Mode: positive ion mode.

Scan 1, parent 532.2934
335.2359 | 100 "C24H31O+"
460.2516 | 54 "C26H38NO4S+ (loss of H8O4)"
126.0221 | 38 "C2H8NO3S+"
208.0630 | 37 "C7H14NO4S+"
239.1788 | 35 "C18H23+"
257.1904 | 26 "C18H25O+"
148.0036 | 24
317.2262 | 23 "C24H29+"
253.1592 | 21 "C18H21O+"
336.2395 | 21
211.1482 | 20 "C16H19+"
227.1425 | 18 "C16H19O+"
478.2580 | 14
209.1328 | 13 "C16H17+"
351.2336 | 13 "C21H35O2S+"
461.2534 | 11
223.1482 | 11 "C17H19+"
293.2289 | 11 "C19H33S+"
What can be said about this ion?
Likely formula C26H45NO8S ([M+H]+, ion C26H46NO8S+). Class: Steroids and steroid derivatives. Estimated probability 0.94. Retention time: 3.8 min.

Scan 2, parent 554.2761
148.0039 | 100 "C2H7NNaO3S+"
429.2605 | 78 "C24H38NaO5+"
411.2491 | 47
447.2695 | 40 "C24H40NaO6+"
500.2436 | 30
482.2310 | 28
518.2560 | 23
536.2635 | 21 "C26H43NNaO7S+ (loss of H2O)"
393.2396 | 20
430.2641 | 17
412.2536 | 12
554.2798 | 11 "C26H45NNaO8S+ precursor"
335.2396 | 11 "C21H35OS+"
448.2733 | 10
336.2375 | 10
552.2253 | 9
460.2509 | 8
501.2517 | 8 "C25H41O8S+ (loss of CH4NNa)"
Identity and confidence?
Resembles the [M+Na]+ spectrum of a known compound (CC(CCC(=O)NCCS(=O)(=O)O)C1C(O)CC2C3C(O)CC4CC(O)CCC4(C)C3CCC21C, m/z 538.2809); the precursor differs by +O. Formula C26H45NO8S, [M+Na]+. Suggests an extra oxygen (hydroxylated or oxidized form). Treat the relationship as a lead only. Retention time: 3.9 min.

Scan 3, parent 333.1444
241.0968 | 100 "C14H13N2O2+ (loss of C3H8O3)"
226.0743 | 33
283.1081 | 30 "C16H15N2O3+ (loss of CH6O2)"
255.1124 | 25 "C15H15N2O2+ (loss of C2H6O3)"
213.1024 | 18 "C13H13N2O+"
240.0880 | 17 "C14H12N2O2+•"
229.0966 | 15 "C13H13N2O2+"
242.0999 | 14
227.1173 | 9 "C14H15N2O+"
212.0956 | 7
284.1105 | 6
198.0807 | 6
227.0793 | 5
225.0671 | 3
256.1160 | 3
210.0924 | 3
237.1016 | 2
214.1039 | 2
What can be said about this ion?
Likely formula C17H20N2O5 ([M+H]+, ion C17H21N2O5+). Estimated probability 0.94. Retention time: 3.7 min.

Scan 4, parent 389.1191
195.0764 | 100 "C9H11N2O3+"
165.0662 | 99 "C8H9N2O2+"
177.0635 | 40
213.0879 | 33
237.0864 | 20 "C11H13N2O4+"
113.0255 | 20
189.0672 | 20
132.0584 | 20
207.0769 | 17 "C10H11N2O3+"
119.0680 | 16
148.0646 | 10
323.0811 | 9
130.0666 | 8
166.0450 | 8
271.9420 | 8
141.0185 | 8 "C6H5O4+"
255.0933 | 7
346.9865 | 7
Best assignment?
Likely formula C15H20N2O10 ([M+H]+, ion C15H21N2O10+). Class: Organooxygen compounds. Estimated probability 0.93. Retention time: 0.5 min.

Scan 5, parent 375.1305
243.0875 | 100 "C12H11N4O2+"
375.1297 | 29 "C17H19N4O6+ precursor"
285.0956 | 27 "C11H15N3O6+•"
216.0775 | 16 "C13H12O3+•"
339.1086 | 16 "C17H15N4O4+ (loss of 2 H2O)"
214.0921 | 12
244.0922 | 11
357.1209 | 9
228.1191 | 9
172.0912 | 8
286.0951 | 8
190.0922 | 8
256.1009 | 7
257.1046 | 7
341.0837 | 6
181.0472 | 5
149.0953 | 5 "C10H13O+"
196.0587 | 5
Best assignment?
Likely formula C17H18N4O6 ([M+H]+, ion C17H19N4O6+). Class: Pteridines and derivatives. Estimated probability 0.93. Retention time: 2.8 min.
Structure candidates for C17H18N4O6 [M+H]+, most likely first: Cc1cc2nc3c(=O)[nH]c(=O)nc-3n(CC(O)C(O)C(=O)CO)c2cc1C: 0.27 | Cc1cc2nc3c(=O)[nH]c(=O)nc-3n(CC3OC(O)C(O)C3O)c2cc1C: 0.06 | something else: 0.67

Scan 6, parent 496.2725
335.2365 | 100 "C24H31O+"
208.0634 | 72 "C7H14NO4S+"
460.2505 | 63 "C26H38NO4S+ (loss of 2 H2O)"
126.0218 | 63 "C2H8NO3S+"
317.2259 | 36 "C24H29+"
253.1584 | 29 "C18H21O+"
209.1332 | 29
211.1473 | 23 "C16H19+"
227.1425 | 23 "C16H19O+"
235.1473 | 23 "C18H19+"
336.2390 | 20
293.2268 | 20 "C22H29+"
478.2643 | 19
461.2523 | 14
337.2521 | 13 "C24H33O+"
353.2477 | 11 "C24H33O2+"
159.1166 | 11 "C12H15+"
225.1268 | 10 "C16H17O+"
Identity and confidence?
The ion is C26H42NO6S+. Class: Steroids and steroid derivatives. May be an in-source fragment. Estimated probability 1.00. Retention time: 4.0 min.

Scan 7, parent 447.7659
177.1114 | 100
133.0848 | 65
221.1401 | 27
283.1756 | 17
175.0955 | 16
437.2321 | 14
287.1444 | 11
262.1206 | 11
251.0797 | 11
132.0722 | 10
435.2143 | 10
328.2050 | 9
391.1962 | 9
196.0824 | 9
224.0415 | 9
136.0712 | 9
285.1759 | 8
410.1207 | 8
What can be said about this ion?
Not annotated. Retention time: 3.6 min.

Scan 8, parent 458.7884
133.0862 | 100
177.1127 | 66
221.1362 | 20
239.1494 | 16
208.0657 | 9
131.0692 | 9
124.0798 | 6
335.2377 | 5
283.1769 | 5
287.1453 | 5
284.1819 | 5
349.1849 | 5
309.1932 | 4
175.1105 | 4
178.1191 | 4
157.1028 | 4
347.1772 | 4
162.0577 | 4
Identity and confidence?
Not annotated. Retention time: 3.6 min.

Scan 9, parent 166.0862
120.0808 | 100 "C8H10N+ phenylalanine immonium"
103.0546 | 73 "C8H7+ (loss of CH5NO2)"
121.0823 | 17
104.0580 | 11
107.0514 | 3
119.0740 | 2
118.0635 | 2
106.0613 | 1
What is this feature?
Phenylalanine, NC(Cc1ccccc1)C(=O)O; C9H11NO2, [M+H]+. No standard was run. Class: Carboxylic acids and derivatives. Estimated probability 0.92. Retention time: 0.5 min.
Structure candidates for C9H11NO2 [M+H]+, most likely first: Phenylalanine, NC(Cc1ccccc1)C(=O)O: 0.92 | something else: 0.08

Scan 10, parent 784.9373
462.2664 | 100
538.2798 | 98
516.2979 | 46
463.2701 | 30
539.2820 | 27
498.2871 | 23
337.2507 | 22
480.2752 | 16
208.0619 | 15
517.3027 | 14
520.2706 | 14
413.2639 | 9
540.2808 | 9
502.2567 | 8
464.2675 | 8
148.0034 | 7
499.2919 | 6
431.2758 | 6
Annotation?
Not annotated. Retention time: 4.1 min.

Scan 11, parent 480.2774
208.0627 | 100 "C7H14NO4S+"
126.0218 | 44 "C2H8NO3S+"
337.2514 | 38 "C24H33O+"
213.1630 | 18 "C16H21+"
462.2669 | 15 "C26H40NO4S+ (loss of H2O)"
319.2415 | 12 "C24H31+"
209.0661 | 10
227.1431 | 9 "C16H19O+"
209.1329 | 9 "C16H17+"
338.2541 | 8
255.2094 | 8 "C19H27+"
159.1153 | 6
211.1492 | 6
254.2028 | 6
199.1476 | 5 "C15H19+"
171.1173 | 4 "C13H15+"
241.1956 | 4
243.1716 | 4
Which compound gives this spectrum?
The ion is C26H42NO5S+. Estimated probability 1.00. Retention time: 4.1 min.

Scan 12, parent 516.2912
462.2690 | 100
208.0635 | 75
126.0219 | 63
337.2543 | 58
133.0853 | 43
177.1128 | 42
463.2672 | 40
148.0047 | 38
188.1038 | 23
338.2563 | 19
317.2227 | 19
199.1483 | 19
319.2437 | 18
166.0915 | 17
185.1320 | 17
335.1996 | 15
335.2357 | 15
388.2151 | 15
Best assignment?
No annotation. Retention time: 3.7 min.

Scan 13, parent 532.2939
323.2373 | 100 "C23H31O+"
448.2514 | 87 "C25H38NO4S+ (loss of CH8O4)"
305.2252 | 35 "C23H29+"
208.0630 | 28 "C7H14NO4S+"
126.0230 | 27
324.2392 | 26
335.2358 | 24 "C24H31O+"
460.2530 | 23
449.2571 | 19
211.1474 | 16 "C16H19+"
195.1183 | 15
227.1430 | 14 "C16H19O+"
213.1621 | 14
159.1155 | 14
227.1782 | 13 "C17H23+"
213.1264 | 12 "C15H17O+"
281.2274 | 12
336.2401 | 10
What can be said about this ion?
Likely formula C26H45NO8S ([M+H]+, ion C26H46NO8S+). Class: Steroids and steroid derivatives. Estimated probability 0.92. Retention time: 3.4 min.
Structure candidates for C26H45NO8S [M+H]+, most likely first: CC(CCC(=O)NCCS(=O)(=O)O)C1CCC2(O)C3C(O)CC4CC(O)CC(O)C4(C)C3CCC12C: 0.10 | CC(CCC(=O)NCCS(=O)(=O)O)C1CCC2C3C(O)CC4C(O)C(O)CCC4(C)C3CC(O)C12C: 0.08 | CC(CCC(=O)NCCS(=O)(=O)O)C1CCC2C3C(O)CC4CC(O)CCC4(CO)C3CC(O)C12C (in silico): 0.07 | something else: 0.75

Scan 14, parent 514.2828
335.2363 | 100 "C24H31O+"
353.2461 | 50 "C24H33O2+"
460.2506 | 29 "C26H38NO4S+ (loss of 3 H2O)"
478.2619 | 27 "C26H40NO5S+ (loss of 2 H2O)"
336.2387 | 26
208.0640 | 25 "C7H14NO4S+"
227.1430 | 22 "C16H19O+"
126.0216 | 21 "C2H8NO3S+"
317.2262 | 20 "C24H29+"
253.1595 | 19
211.1470 | 13 "C16H19+"
496.2712 | 13 "C26H42NO6S+ (loss of H2O)"
209.1326 | 13 "C16H17+"
199.1482 | 11 "C15H19+"
307.2403 | 10
354.2515 | 10
371.2572 | 9 "C24H35O3+"
461.2533 | 9
Annotation?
The ion is C26H44NO7S+. Class: Steroids and steroid derivatives. Estimated probability 1.00. Retention time: 3.9 min.

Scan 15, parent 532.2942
335.2365 | 100 "C24H31O+"
460.2515 | 47 "C26H38NO4S+ (loss of H8O4)"
336.2401 | 25
478.2615 | 24 "C26H40NO5S+ (loss of 3 H2O)"
227.1423 | 24 "C16H19O+"
208.0637 | 23 "C7H14NO4S+"
317.2256 | 21 "C24H29+"
253.1581 | 19 "C18H21O+"
353.2474 | 16 "C24H33O2+"
126.0220 | 15 "C2H8NO3S+"
461.2541 | 14
211.1480 | 13 "C16H19+"
209.1318 | 9 "C16H17+"
235.1476 | 8 "C18H19+"
378.1725 | 7
199.1485 | 7 "C15H19+"
225.1640 | 7 "C17H21+"
352.1578 | 6
Annotation?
Likely formula C26H45NO8S ([M+H]+, ion C26H46NO8S+). Class: Steroids and steroid derivatives. Estimated probability 0.99. Retention time: 3.9 min.
Structure candidates for C26H45NO8S [M+H]+, most likely first: CC(CCC(=O)NCCS(=O)(=O)O)C1CCC2(O)C3C(O)CC4CC(O)CC(O)C4(C)C3CCC12C: 0.04 | CC(CCC(=O)NCCS(=O)(=O)O)C1CCC2C3C(O)C(O)C4CC(O)CCC4(C)C3CC(O)C12C (in silico): 0.03 | CC(CCC(=O)NCCS(=O)(=O)O)C1CCC2C3C(O)CC4CC(O)CC(O)C4(C)C3CC(O)C12C (in silico): 0.03 | something else: 0.90

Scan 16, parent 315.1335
255.1121 | 100 "C15H15N2O2+ (loss of C2H4O2)"
241.0970 | 97 "C14H13N2O2+ (loss of C3H6O2)"
226.0739 | 60 "C13H10N2O2+•"
227.1176 | 49 "C14H15N2O+ (loss of C3H4O3)"
240.0883 | 40 "C14H12N2O2+•"
213.1015 | 39 "C13H13N2O+"
227.0799 | 25
212.0953 | 23
283.1086 | 18
210.0891 | 18 "C11H14O4+•"
242.0995 | 17
256.1144 | 14
198.0793 | 11 "C12H10N2O+•"
225.0647 | 11 "C13H9N2O2+ (loss of C4H10O2)"
209.1063 | 10 "C14H13N2+"
229.0971 | 8 "C13H13N2O2+ (loss of C4H6O2)"
239.0833 | 8
197.0735 | 8
Identity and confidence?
Likely formula C17H18N2O4 ([M+H]+, ion C17H19N2O4+). Estimated probability 0.93. Retention time: 4.1 min.

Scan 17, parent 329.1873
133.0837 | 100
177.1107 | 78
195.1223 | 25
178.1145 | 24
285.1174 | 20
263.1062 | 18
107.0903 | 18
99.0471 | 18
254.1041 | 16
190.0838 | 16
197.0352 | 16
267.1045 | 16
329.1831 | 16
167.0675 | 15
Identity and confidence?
No confident match or formula. Retention time: 3.3 min.

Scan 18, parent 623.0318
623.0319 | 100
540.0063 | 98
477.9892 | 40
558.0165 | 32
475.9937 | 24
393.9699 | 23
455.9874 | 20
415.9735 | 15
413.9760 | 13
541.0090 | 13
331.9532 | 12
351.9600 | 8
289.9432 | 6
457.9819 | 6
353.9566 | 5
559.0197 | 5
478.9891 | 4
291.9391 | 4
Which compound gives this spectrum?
Not annotated. Retention time: 0.6 min.

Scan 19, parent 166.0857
120.0802 | 100 "C8H10N+ phenylalanine immonium"
103.0547 | 83 "C8H7+ (loss of CH5NO2)"
121.0843 | 12
104.0604 | 10
102.0461 | 4
119.0728 | 4
107.0500 | 4
136.0417 | 3
155.0172 | 3
104.9610 | 2
Identity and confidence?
Phenylalanine, NC(Cc1ccccc1)C(=O)O; C9H11NO2, [M+H]+. No standard was run. Class: Carboxylic acids and derivatives. Estimated probability 0.92. Retention time: 0.4 min.
Structure candidates for C9H11NO2 [M+H]+, most likely first: Phenylalanine, NC(Cc1ccccc1)C(=O)O: 0.92 | something else: 0.08

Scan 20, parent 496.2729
335.2359 | 100 "C24H31O+"
460.2507 | 47 "C26H38NO4S+ (loss of 2 H2O)"
208.0633 | 41 "C7H14NO4S+"
317.2263 | 29 "C24H29+"
126.0217 | 28 "C2H8NO3S+"
211.1485 | 27 "C16H19+"
253.1579 | 23 "C18H21O+"
336.2396 | 20
227.1427 | 19 "C16H19O+"
235.1483 | 13 "C18H19+"
209.1320 | 13 "C16H17+"
461.2524 | 13
478.2614 | 11 "C26H40NO5S+ (loss of H2O)"
353.2466 | 9 "C24H33O2+"
267.1725 | 8
159.1166 | 8 "C12H15+"
261.1641 | 7 "C20H21+"
293.2262 | 7 "C22H29+"
What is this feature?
The ion is C26H42NO6S+. Class: Steroids and steroid derivatives. May be an in-source fragment. Estimated probability 1.00. Retention time: 3.9 min.

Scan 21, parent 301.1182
241.0961 | 100 "C14H13N2O2+ (loss of C2H4O2)"
226.0731 | 54 "C13H10N2O2+•"
213.1016 | 46 "C13H13N2O+ (loss of C3H4O3)"
240.0880 | 30 "C14H12N2O2+•"
255.1118 | 28 "C15H15N2O2+ (loss of CH2O2)"
227.1182 | 22 "C14H15N2O+ (loss of C2H2O3)"
212.0942 | 18 "C13H12N2O+•"
242.0991 | 17
229.0953 | 15
198.0782 | 14 "C12H10N2O+•"
225.0648 | 14 "C13H9N2O2+ (loss of C3H8O2)"
227.0792 | 11
210.0916 | 8 "C14H12NO+ (loss of C2H5NO3)"
197.0732 | 8
283.1064 | 7 "C16H15N2O3+ (loss of H2O)"
185.1064 | 7 "C12H13N2+"
199.0865 | 7 "C12H11N2O+"
184.1136 | 7
What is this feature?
Likely formula C16H16N2O4 ([M+H]+, ion C16H17N2O4+). Estimated probability 0.77. Retention time: 3.7 min.

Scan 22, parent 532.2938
208.0641 | 100 "C7H14NO4S+"
335.2369 | 89 "C24H31O+"
126.0214 | 56 "C2H8NO3S+"
460.2494 | 39 "C26H38NO4S+ (loss of H8O4)"
211.1477 | 33 "C16H19+"
336.2408 | 24
353.2467 | 23 "C24H33O2+"
253.1576 | 20 "C18H21O+"
252.1888 | 19
317.2243 | 16
227.1429 | 16 "C16H19O+"
478.2629 | 14 "C26H40NO5S+ (loss of 3 H2O)"
461.2553 | 13
209.1297 | 12
253.1952 | 12 "C19H25+"
197.1316 | 11 "C15H17+"
251.1783 | 11 "C19H23+"
267.1729 | 10 "C19H23O+"
Annotation?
Likely formula C26H45NO8S ([M+H]+, ion C26H46NO8S+). Class: Steroids and steroid derivatives. Estimated probability 0.98. Retention time: 3.6 min.

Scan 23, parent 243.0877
172.0867 | 100 "C10H10N3+ (loss of C2HNO2)"
216.0776 | 73
243.0877 | 57 "C12H11N4O2+ precursor"
198.0656 | 45 "C11H8N3O+ (loss of CH3NO)"
170.0710 | 17 "C10H8N3+ (loss of C2H3NO2)"
200.0789 | 12
217.0796 | 9
157.0658 | 9
173.0861 | 9
199.0677 | 8
145.0771 | 6
130.0645 | 5 "C9H8N+"
118.0672 | 4
190.0980 | 4
182.0714 | 4
197.0799 | 3
218.0921 | 3
143.0604 | 2
Best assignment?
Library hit: lumichrome; C12H10N4O2; [M+H]+; Cc1cc2nc3[nH]c(=O)[nH]c(=O)c3nc2cc1C. Class: Organoheterocyclic compounds > Pteridines and derivatives. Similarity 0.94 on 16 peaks. Retention time: 3.4 min.

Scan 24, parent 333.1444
255.1132 | 100 "C15H15N2O2+ (loss of C2H6O3)"
241.0960 | 61 "C14H13N2O2+ (loss of C3H8O3)"
227.1154 | 30 "C11H17NO4+•"
283.1100 | 18
226.0719 | 17
256.1135 | 14
227.0789 | 12 "C10H13NO5+•"
240.0900 | 12
213.1041 | 11
242.1042 | 8
212.0966 | 8
268.0834 | 7
229.1005 | 6
238.0835 | 6
199.0859 | 5 "C12H11N2O+"
198.0815 | 5
228.1243 | 4
284.1118 | 4
Identity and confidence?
Likely formula C17H20N2O5 ([M+H]+, ion C17H21N2O5+). Estimated probability 0.91. Retention time: 3.6 min.

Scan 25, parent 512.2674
351.2308 | 100 "C24H31O2+"
208.0636 | 68 "C7H14NO4S+"
476.2469 | 65 "C26H38NO5S+ (loss of 2 H2O)"
369.2419 | 42 "C24H33O3+"
126.0220 | 41 "C2H8NO3S+"
333.2191 | 34
243.1382 | 31 "C16H19O2+"
323.2368 | 29 "C23H31O+"
335.2395 | 22 "C21H35OS+"
353.2475 | 22 "C24H33O2+"
387.2484 | 20
458.2360 | 20 "C26H36NO4S+ (loss of 3 H2O)"
477.2506 | 20
159.1183 | 20
173.1318 | 20 "C13H17+"
185.1315 | 19 "C14H17+"
237.1633 | 17 "C18H21+"
305.2242 | 14
What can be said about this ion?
The ion is C26H42NO7S+. Estimated probability 0.99. Retention time: 3.8 min.
Structure candidates, most likely first: CC(CCC(=O)NCCS(=O)(=O)O)C1CCC2C3C(O)C(O)C4CC(=O)CCC4(C)C3CC(O)C12C as [M+H-H2O]+: 0.06 | CC(CCC(=O)NCCS(=O)(=O)O)C1CCC2C3C(=O)CC4CC(=O)CCC4(C)C3CC(O)C12C as [M+H]+ (in silico): 0.05 | something else: 0.89

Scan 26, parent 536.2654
411.2500 | 100 "C24H36NaO4+"
429.2596 | 84
148.0032 | 73
500.2439 | 53
412.2535 | 31
518.2534 | 31 "C26H41NNaO6S+ (loss of H2O)"
393.2383 | 26
430.2648 | 21
335.2368 | 19
375.2274 | 18
534.2181 | 18
501.2486 | 12
261.1293 | 11
413.2538 | 9
536.2637 | 9 "C26H43NNaO7S+ precursor"
126.0212 | 8 "C2H8NO3S+"
336.2383 | 7
519.2595 | 7
What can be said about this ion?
C26H43NO7S, [M+Na]+: CC(CCC(=O)NCCS(=O)(=O)O)C1CCC2C3C(O)CC4CC(=O)CCC4(C)C3CC(O)C12C or an isomer (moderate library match). Retention time: 3.9 min.

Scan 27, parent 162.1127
162.1123 | 100 "C7H16NO3+ precursor"
102.0919 | 85 "C5H12NO+ (loss of C2H4O2)"
103.0391 | 64 "C4H7O3+ (loss of C3H9N)"
103.0988 | 5
104.0455 | 4
Identity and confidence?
The ion is C7H16NO3+. Class: Organonitrogen compounds. Estimated probability 1.00. Retention time: 0.2 min.

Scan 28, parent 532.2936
335.2363 | 100 "C24H31O+"
208.0636 | 79 "C7H14NO4S+"
353.2465 | 45 "C24H33O2+"
460.2513 | 39 "C26H38NO4S+ (loss of H8O4)"
211.1472 | 27 "C16H19+"
478.2599 | 27 "C26H40NO5S+ (loss of 3 H2O)"
126.0222 | 25 "C2H8NO3S+"
336.2396 | 21
250.0765 | 18
253.1588 | 17 "C18H21O+"
317.2249 | 16 "C24H29+"
227.1413 | 14
148.0051 | 13 "C4H6NO3S+"
225.1272 | 11 "C16H17O+"
235.1469 | 11 "C18H19+"
209.0676 | 10
159.1151 | 10
183.1175 | 10 "C14H15+"
Best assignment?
Likely formula C26H45NO8S ([M+H]+, ion C26H46NO8S+). Class: Steroids and steroid derivatives. Estimated probability 0.94. Retention time: 3.8 min.
Structure candidates for C26H45NO8S [M+H]+, most likely first: CC(CCC(=O)NCCS(=O)(=O)O)C1CCC2C3C(O)CC4C(O)C(O)CCC4(C)C3CC(O)C12C: 0.05 | CC(CCC(=O)NCCS(=O)(=O)O)C1CCC2C3C(O)C(O)C4CC(O)CCC4(C)C3CC(O)C12C (in silico): 0.04 | CC(CCC(=O)NCCS(=O)(=O)O)C1CCC2(O)C3C(O)CC4CC(O)CC(O)C4(C)C3CCC12C: 0.04 | something else: 0.87

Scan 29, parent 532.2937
335.2362 | 100 "C24H31O+"
460.2514 | 37 "C26H38NO4S+ (loss of H8O4)"
227.1426 | 30 "C16H19O+"
336.2392 | 27
478.2618 | 25 "C26H40NO5S+ (loss of 3 H2O)"
208.0631 | 25 "C7H14NO4S+"
317.2253 | 24 "C24H29+"
253.1577 | 24 "C18H21O+"
126.0214 | 23 "C2H8NO3S+"
353.2473 | 20 "C24H33O2+"
211.1475 | 18 "C16H19+"
199.1471 | 14 "C15H19+"
235.1473 | 11 "C18H19+"
209.1322 | 11 "C16H17+"
307.2414 | 10 "C23H31+"
225.1639 | 10 "C17H21+"
461.2553 | 9
261.1630 | 7 "C20H21+"
Annotation?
Likely formula C26H45NO8S ([M+H]+, ion C26H46NO8S+). Class: Steroids and steroid derivatives. Estimated probability 0.99. Retention time: 3.9 min.
Structure candidates for C26H45NO8S [M+H]+, most likely first: CC(CCC(=O)NCCS(=O)(=O)O)C1CCC2(O)C3C(O)CC4CC(O)CC(O)C4(C)C3CCC12C: 0.04 | CC(CCC(=O)NCCS(=O)(=O)O)C1CCC2C3C(O)C(O)C4CC(O)CCC4(C)C3CC(O)C12C (in silico): 0.03 | CC(CCC(=O)NCCS(=O)(=O)O)C1CCC2C3C(O)CC4CC(O)CC(O)C4(C)C3CC(O)C12C (in silico): 0.03 | something else: 0.90

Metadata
Species named by the depositors: Chordata
Acquired on: maXis
Health: no disease reported
Method: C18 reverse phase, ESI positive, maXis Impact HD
Extract: methanol (100%)
Animal group: birds
Material: feces (bile acid extract)
Project: TEST Bile Acids
MassIVE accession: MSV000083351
